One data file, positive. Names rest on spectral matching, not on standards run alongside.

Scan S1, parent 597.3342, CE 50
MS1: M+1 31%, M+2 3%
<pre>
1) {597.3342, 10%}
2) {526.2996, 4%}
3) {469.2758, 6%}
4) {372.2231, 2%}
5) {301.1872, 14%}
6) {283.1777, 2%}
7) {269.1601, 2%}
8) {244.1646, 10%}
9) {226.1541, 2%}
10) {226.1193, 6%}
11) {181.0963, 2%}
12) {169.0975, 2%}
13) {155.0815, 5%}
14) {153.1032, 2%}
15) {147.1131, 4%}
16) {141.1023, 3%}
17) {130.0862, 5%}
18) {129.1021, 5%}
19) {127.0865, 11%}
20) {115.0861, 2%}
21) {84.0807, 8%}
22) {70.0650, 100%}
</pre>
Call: C26H45N8O8+; most likely C26H44N8O8 as [M+H]+. No structure assigned. Class: Polypeptides. Confidence 0.99. Eluted at 11.5 min.
Peaks: 70.0650: C4H8N+; 84.0807: C5H10N+; 127.0865: C6H11N2O+; 129.1021: C6H13N2O+; 130.0862: C6H12NO2+; 147.1131: C6H15N2O2+; 155.0815: C7H11N2O2+; 226.1193: C10H16N3O3+; 244.1646: C11H22N3O3+; 469.2758: C21H37N6O6+; 597.3342: C26H45N8O8+ precursor
Candidates for C26H44N8O8 [M+H]+, with the chance of each: 0.19 CC(N)C(=O)NCC(=O)N1CCCC1C(=O)NC(C)C(=O)NCC(=O)N1CCCC1C(=O)NC(CCCCN)C(=O)O (in silico); 0.81 none of these

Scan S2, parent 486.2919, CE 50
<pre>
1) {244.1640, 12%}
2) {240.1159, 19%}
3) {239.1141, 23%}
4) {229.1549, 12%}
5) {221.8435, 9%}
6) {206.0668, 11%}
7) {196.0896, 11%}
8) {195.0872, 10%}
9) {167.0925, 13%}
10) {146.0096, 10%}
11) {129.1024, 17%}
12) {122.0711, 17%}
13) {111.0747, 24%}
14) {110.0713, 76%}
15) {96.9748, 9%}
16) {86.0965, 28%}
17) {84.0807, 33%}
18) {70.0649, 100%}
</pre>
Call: Composition C22H40N5O7+; not identified further. Class: Polypeptides. Confidence 0.96. Eluted at 11.5 min.
Peaks: 70.0649: C4H8N+; 84.0807: C5H10N+; 86.0965: C5H12N+; 110.0713: C5H8N3+; 122.0711: C6H8N3+; 129.1024: C6H13N2O+; 167.0925: C7H11N4O+; 195.0872: C8H11N4O2+; 206.0668: C8H8N5O2+; 229.1549: C11H21N2O3+; 239.1141: C10H15N4O3+

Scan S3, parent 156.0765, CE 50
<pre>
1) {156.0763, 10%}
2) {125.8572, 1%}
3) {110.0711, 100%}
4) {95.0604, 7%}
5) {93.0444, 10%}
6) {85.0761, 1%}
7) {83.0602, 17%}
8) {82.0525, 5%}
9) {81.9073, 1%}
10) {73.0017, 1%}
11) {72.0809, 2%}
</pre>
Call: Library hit: histidine; C6H9N3O2; [M+H]+; NC(Cc1cnc[nH]1)C(=O)O. Belongs to Organic acids and derivatives > Carboxylic acids and derivatives. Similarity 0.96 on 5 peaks. Eluted at 11.5 min.
Peaks: 83.0602: C4H7N2+ (C2H3NO2 lost); 93.0444: C5H5N2+ (CH5NO2 lost); 95.0604: C5H7N2+ (CH3NO2 lost); 110.0711: C5H8N3+ histidine immonium; 156.0763: C6H10N3O2+ precursor

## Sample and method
Organism: Escherichia coli
Acquired on: Thermo Orbitrap Exploris 240
Run details: time: 4 h; material: culture supernatant; treatment: untreated growth control; strain: clinical isolate
Dataset: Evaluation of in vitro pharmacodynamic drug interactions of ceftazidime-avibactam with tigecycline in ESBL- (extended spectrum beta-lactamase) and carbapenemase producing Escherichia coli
